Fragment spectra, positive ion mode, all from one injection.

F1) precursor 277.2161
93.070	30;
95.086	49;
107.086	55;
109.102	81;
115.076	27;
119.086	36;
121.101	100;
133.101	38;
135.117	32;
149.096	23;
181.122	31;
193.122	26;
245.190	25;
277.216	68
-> The ion is C18H29O2+. RT = 549 s.
Peaks:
m/z 93.070 C7H9+
m/z 95.086 C7H11+
m/z 107.086 C8H11+
m/z 109.102 C8H13+
m/z 115.076 C6H11O2+
m/z 119.086 C9H11+
m/z 121.101 C9H13+
m/z 133.101 C10H13+
m/z 135.117 C10H15+
m/z 149.096 C10H13O+
m/z 181.122 C11H17O2+ (C7H12 lost)
m/z 193.122 C12H17O2+ (C6H12 lost)
m/z 245.190 C17H25O+ (CH4O lost)
m/z 277.216 precursor

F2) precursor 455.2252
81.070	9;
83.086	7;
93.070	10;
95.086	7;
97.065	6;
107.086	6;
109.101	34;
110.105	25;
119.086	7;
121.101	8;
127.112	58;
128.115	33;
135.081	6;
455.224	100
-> C21H36NaO9+; most likely C21H36O9 as [M+Na]+. No structure assigned. Another ion of the same compound would help confirm this. RT = 552 s.
Peaks:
m/z 81.070 C6H9+
m/z 83.086 C6H11+
m/z 93.070 C7H9+
m/z 95.086 C7H11+
m/z 97.065 C6H9O+
m/z 107.086 C8H11+
m/z 109.101 C8H13+
m/z 119.086 C9H11+
m/z 121.101 C9H13+
m/z 127.112 C8H15O+
m/z 135.081 C9H11O+
m/z 455.224 precursor

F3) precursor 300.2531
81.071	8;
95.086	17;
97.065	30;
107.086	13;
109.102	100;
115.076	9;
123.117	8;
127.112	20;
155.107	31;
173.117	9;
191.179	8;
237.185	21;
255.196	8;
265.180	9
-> C17H34NO3+; most likely C17H30O3 as [M+NH4]+. No structure assigned. RT = 554 s.
Peaks:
m/z 81.071 C6H9+
m/z 95.086 C7H11+
m/z 97.065 C6H9O+
m/z 107.086 C8H11+
m/z 109.102 C8H13+
m/z 115.076 C6H11O2+
m/z 123.117 C9H15+
m/z 127.112 C8H15O+
m/z 155.107 C9H15O2+
m/z 173.117 C9H17O3+
m/z 191.179 C14H23+
m/z 237.185 C15H25O2+ (C2H9NO lost)
m/z 255.196 C15H27O3+ (C2H7N lost)

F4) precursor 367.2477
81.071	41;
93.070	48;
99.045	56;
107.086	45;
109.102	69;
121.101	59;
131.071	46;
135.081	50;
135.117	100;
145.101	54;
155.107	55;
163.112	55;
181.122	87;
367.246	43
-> The ion is C21H35O5+. RT = 555 s.
Peaks:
m/z 81.071 C6H9+
m/z 93.070 C7H9+
m/z 99.045 C5H7O2+
m/z 107.086 C8H11+
m/z 109.102 C8H13+
m/z 121.101 C9H13+
m/z 131.071 C6H11O3+
m/z 135.081 C9H11O+
m/z 135.117 C10H15+
m/z 145.101 C11H13+
m/z 155.107 C9H15O2+
m/z 163.112 C11H15O+
m/z 181.122 C11H17O2+
m/z 367.246 precursor

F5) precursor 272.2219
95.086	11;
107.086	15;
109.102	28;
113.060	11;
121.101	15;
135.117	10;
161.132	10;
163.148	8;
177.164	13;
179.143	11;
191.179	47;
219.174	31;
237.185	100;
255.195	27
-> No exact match. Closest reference: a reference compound, C=CC(C)(O)CCC=C(C)C1CC=C(C)C(=O)O1 ([M+NH4]+ 268.1907), shifted by +4.0313 (+H4). (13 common, 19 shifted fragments) Formula C15H26O3, [M+NH4]+. The formula is firmer than the structure. RT = 555 s.
Peaks:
m/z 95.086 C7H11+
m/z 107.086 C8H11+
m/z 109.102 C8H13+
m/z 113.060 C6H9O2+
m/z 121.101 C9H13+
m/z 135.117 C10H15+
m/z 161.132 C12H17+
m/z 163.148 C12H19+
m/z 177.164 C13H21+ (C2H9NO3 lost)
m/z 191.179 C14H23+ (CH7NO3 lost)
m/z 219.174 C15H23O+ (2 H2O + NH3 lost)
m/z 237.185 C15H25O2+ (H2O + NH3 lost)

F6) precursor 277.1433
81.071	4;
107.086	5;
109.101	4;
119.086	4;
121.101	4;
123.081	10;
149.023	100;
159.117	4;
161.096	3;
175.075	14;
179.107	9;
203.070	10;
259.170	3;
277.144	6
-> The ion is C16H21O4+. RT = 557 s.
Peaks:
m/z 81.071 C6H9+
m/z 107.086 C8H11+
m/z 121.101 C9H13+
m/z 123.081 C8H11O+
m/z 149.023 C8H5O3+
m/z 175.075 C11H11O2+
m/z 179.107 C11H15O2+ (C5H6O2 lost)
m/z 203.070 C12H11O3+ (C4H10O lost)
m/z 277.144 precursor

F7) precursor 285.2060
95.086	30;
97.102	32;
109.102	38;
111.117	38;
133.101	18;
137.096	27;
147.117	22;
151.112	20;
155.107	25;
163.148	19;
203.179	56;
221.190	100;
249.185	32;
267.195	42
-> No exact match. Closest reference: Dodecanedioic acid, O=C(O)CCCCCCCCCCC(=O)O ([M+H]+ 231.1591), shifted by +54.0470 (+C4H6). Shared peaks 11, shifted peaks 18. Likely C16H28O4, observed as [M+H]+. The formula is firmer than the structure. RT = 558 s.
Peaks:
m/z 95.086 C7H11+
m/z 97.102 C7H13+
m/z 109.102 C8H13+
m/z 111.117 C8H15+
m/z 133.101 C10H13+
m/z 137.096 C9H13O+
m/z 147.117 C11H15+
m/z 151.112 C10H15O+
m/z 155.107 C9H15O2+
m/z 163.148 C12H19+
m/z 203.179 C15H23+ (CH6O4 lost)
m/z 221.190 C15H25O+ (CH2O2 + H2O lost)
m/z 249.185 C16H25O2+ (2 H2O lost)
m/z 267.195 C16H27O3+ (H2O lost)

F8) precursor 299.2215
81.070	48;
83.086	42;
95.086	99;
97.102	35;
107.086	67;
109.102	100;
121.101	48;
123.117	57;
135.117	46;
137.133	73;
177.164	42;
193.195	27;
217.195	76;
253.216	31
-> C17H31O4+; most likely C17H30O4 as [M+H]+. No structure assigned. RT = 562 s.
Peaks:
m/z 81.070 C6H9+
m/z 83.086 C6H11+
m/z 95.086 C7H11+
m/z 97.102 C7H13+
m/z 107.086 C8H11+
m/z 109.102 C8H13+
m/z 121.101 C9H13+
m/z 123.117 C9H15+
m/z 135.117 C10H15+
m/z 137.133 C10H17+
m/z 177.164 C13H21+
m/z 193.195 C14H25+
m/z 217.195 C16H25+ (CH6O4 lost)
m/z 253.216 C16H29O2+ (CH2O2 lost)

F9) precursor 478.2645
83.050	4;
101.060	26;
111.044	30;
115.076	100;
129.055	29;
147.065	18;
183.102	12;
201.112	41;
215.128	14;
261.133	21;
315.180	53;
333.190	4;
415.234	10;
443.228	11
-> C22H40NO10+; most likely C22H36O10 as [M+NH4]+. No structure assigned. Likely class: Carboxylic acids and derivatives. RT = 562 s.
Peaks:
m/z 83.050 C5H7O+
m/z 101.060 C5H9O2+
m/z 111.044 C6H7O2+
m/z 115.076 C6H11O2+
m/z 129.055 C6H9O3+
m/z 147.065 C6H11O4+
m/z 183.102 C10H15O3+
m/z 201.112 C10H17O4+
m/z 215.128 C11H19O4+
m/z 261.133 C12H21O6+
m/z 315.180 C16H27O6+
m/z 415.234 C21H35O8+ (CH5NO2 lost)
m/z 443.228 C22H35O9+ (H2O + NH3 lost)

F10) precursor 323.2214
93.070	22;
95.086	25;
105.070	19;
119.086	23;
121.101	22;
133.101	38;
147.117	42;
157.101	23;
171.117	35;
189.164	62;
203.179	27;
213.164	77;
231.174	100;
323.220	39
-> The ion is C19H31O4+. RT = 564 s.
Peaks:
m/z 93.070 C7H9+
m/z 95.086 C7H11+
m/z 105.070 C8H9+
m/z 119.086 C9H11+
m/z 121.101 C9H13+
m/z 133.101 C10H13+
m/z 147.117 C11H15+
m/z 157.101 C12H13+
m/z 171.117 C13H15+
m/z 189.164 C14H21+
m/z 203.179 C15H23+
m/z 213.164 C16H21+
m/z 231.174 C16H23O+ (C3H8O3 lost)
m/z 323.220 precursor

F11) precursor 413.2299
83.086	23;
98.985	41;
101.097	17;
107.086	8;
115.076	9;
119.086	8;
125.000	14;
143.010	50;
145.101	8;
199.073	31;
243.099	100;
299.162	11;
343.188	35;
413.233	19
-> C18H38O8P+; most likely C18H37O8P as [M+H]+. No structure assigned. RT = 565 s.
Peaks:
m/z 83.086 C6H11+
m/z 98.985 H4O4P+
m/z 101.097 C6H13O+
m/z 107.086 C8H11+
m/z 115.076 C6H11O2+
m/z 119.086 C9H11+
m/z 125.000 C2H6O4P+
m/z 143.010 C2H8O5P+
m/z 145.101 C11H13+
m/z 199.073 C6H16O5P+
m/z 243.099 C8H20O6P+
m/z 299.162 C12H28O6P+
m/z 343.188 C14H32O7P+ (C4H6O lost)
m/z 413.233 precursor

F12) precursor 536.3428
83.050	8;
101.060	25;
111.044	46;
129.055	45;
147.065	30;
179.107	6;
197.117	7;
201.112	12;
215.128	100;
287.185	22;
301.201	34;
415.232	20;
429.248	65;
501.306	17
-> C26H50NO10+; most likely C26H46O10 as [M+NH4]+. No structure assigned. RT = 566 s.
Peaks:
m/z 83.050 C5H7O+
m/z 101.060 C5H9O2+
m/z 111.044 C6H7O2+
m/z 129.055 C6H9O3+
m/z 147.065 C6H11O4+
m/z 179.107 C11H15O2+
m/z 197.117 C11H17O3+
m/z 201.112 C10H17O4+
m/z 215.128 C11H19O4+
m/z 287.185 C15H27O5+
m/z 301.201 C16H29O5+
m/z 501.306 C26H45O9+ (H2O + NH3 lost)

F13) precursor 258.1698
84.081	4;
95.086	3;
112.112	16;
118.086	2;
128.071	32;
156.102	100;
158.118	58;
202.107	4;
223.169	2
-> The ion is C13H24NO4+. RT = 566 s.
Peaks:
m/z 112.112 C7H14N+
m/z 128.071 C6H10NO2+
m/z 156.102 C8H14NO2+
m/z 158.118 C8H16NO2+

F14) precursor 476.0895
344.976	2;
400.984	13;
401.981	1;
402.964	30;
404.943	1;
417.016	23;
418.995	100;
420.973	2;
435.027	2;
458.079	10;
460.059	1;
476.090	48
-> Not annotated. RT = 571 s

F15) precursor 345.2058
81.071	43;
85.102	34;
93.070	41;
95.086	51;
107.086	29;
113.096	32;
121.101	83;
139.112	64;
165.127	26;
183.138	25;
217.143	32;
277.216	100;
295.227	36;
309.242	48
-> The ion is C21H29O4+. RT = 574 s.
Peaks:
m/z 81.071 C6H9+
m/z 85.102 C6H13+
m/z 93.070 C7H9+
m/z 95.086 C7H11+
m/z 107.086 C8H11+
m/z 113.096 C7H13O+
m/z 121.101 C9H13+
m/z 139.112 C9H15O+
m/z 165.127 C11H17O+
m/z 183.138 C11H19O2+
m/z 217.143 C11H21O4+

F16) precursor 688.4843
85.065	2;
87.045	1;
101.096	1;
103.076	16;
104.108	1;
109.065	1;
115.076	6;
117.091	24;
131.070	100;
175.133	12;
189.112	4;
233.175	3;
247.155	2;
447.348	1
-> C33H70NO13+; most likely C33H66O13 as [M+NH4]+. No structure assigned. RT = 575 s.
Candidates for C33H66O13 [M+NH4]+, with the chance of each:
CC(O)COC(C)COC(C)COC(C)COC(C)COC(C)COC(C)COC(C)COC(C)COC(C)COC(C)C(=O)O (in silico) 12%
CC(O)COC(C)COC(C)COC(C)COC(C)COC(C)COC(C)COC(C)COC(C)COC(C)COCCC(=O)O 6%
other 82%
Peaks:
m/z 103.076 C5H11O2+
m/z 115.076 C6H11O2+
m/z 117.091 C6H13O2+
m/z 131.070 C6H11O3+
m/z 175.133 C9H19O3+
m/z 189.112 C9H17O4+

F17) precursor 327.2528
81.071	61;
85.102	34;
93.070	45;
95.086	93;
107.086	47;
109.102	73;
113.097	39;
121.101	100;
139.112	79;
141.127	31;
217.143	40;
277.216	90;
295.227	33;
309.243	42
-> C19H35O4+; most likely C19H34O4 as [M+H]+. No structure assigned. Likely class: Fatty Acyls. RT = 575 s.
Peaks:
m/z 81.071 C6H9+
m/z 85.102 C6H13+
m/z 93.070 C7H9+
m/z 95.086 C7H11+
m/z 107.086 C8H11+
m/z 109.102 C8H13+
m/z 113.097 C7H13O+
m/z 121.101 C9H13+
m/z 139.112 C9H15O+
m/z 141.127 C9H17O+
m/z 217.143 C11H21O4+
m/z 277.216 C18H29O2+ (CH6O2 lost)
m/z 295.227 C18H31O3+ (CH4O lost)
m/z 309.243 C19H33O3+ (H2O lost)

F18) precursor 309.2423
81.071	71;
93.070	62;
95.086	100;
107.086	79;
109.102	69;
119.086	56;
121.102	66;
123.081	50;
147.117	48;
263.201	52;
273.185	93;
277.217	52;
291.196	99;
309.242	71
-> The ion is C19H33O3+. RT = 576 s.
Peaks:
m/z 81.071 C6H9+
m/z 93.070 C7H9+
m/z 95.086 C7H11+
m/z 107.086 C8H11+
m/z 109.102 C8H13+
m/z 119.086 C9H11+
m/z 121.102 C9H13+
m/z 123.081 C8H11O+
m/z 147.117 C11H15+
m/z 263.201 C17H27O2+ (C2H6O lost)
m/z 277.217 C18H29O2+ (CH4O lost)
m/z 309.242 precursor

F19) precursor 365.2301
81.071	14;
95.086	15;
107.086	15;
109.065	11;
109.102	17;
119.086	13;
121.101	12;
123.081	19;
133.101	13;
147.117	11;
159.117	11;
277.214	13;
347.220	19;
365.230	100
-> The ion is C19H34NaO5+. Another ion of the same compound would help confirm this. RT = 578 s.
Peaks:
m/z 81.071 C6H9+
m/z 95.086 C7H11+
m/z 107.086 C8H11+
m/z 109.065 C7H9O+
m/z 109.102 C8H13+
m/z 119.086 C9H11+
m/z 121.101 C9H13+
m/z 123.081 C8H11O+
m/z 133.101 C10H13+
m/z 147.117 C11H15+
m/z 159.117 C12H15+
m/z 277.214 C16H30NaO2+ (C3H4O3 lost)
m/z 347.220 C19H32NaO4+ (H2O lost)
m/z 365.230 precursor

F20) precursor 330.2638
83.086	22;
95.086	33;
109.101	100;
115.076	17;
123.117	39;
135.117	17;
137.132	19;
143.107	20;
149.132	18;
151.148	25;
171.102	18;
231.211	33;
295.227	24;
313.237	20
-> C18H36NO4+; most likely C18H32O4 as [M+NH4]+. No structure assigned. RT = 579 s.
Peaks:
m/z 83.086 C6H11+
m/z 95.086 C7H11+
m/z 109.101 C8H13+
m/z 115.076 C6H11O2+
m/z 123.117 C9H15+
m/z 135.117 C10H15+
m/z 137.132 C10H17+
m/z 143.107 C8H15O2+
m/z 149.132 C11H17+
m/z 151.148 C11H19+
m/z 171.102 C9H15O3+
m/z 231.211 C17H27+ (CH9NO4 lost)
m/z 295.227 C18H31O3+ (H2O + NH3 lost)
m/z 313.237 C18H33O4+ (NH3 lost)

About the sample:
Source given for the study: environmental samples
MS platform: Q Exactive
Run details: setting: nearshore; material: seawater dissolved organic matter; extract: solid phase extraction (PPL), methanol elution; depth (m): 11; method: C18 reverse phase, Q Exactive
Project: DOM samples from Aruba 2019
Keywords: dissolved organic matter
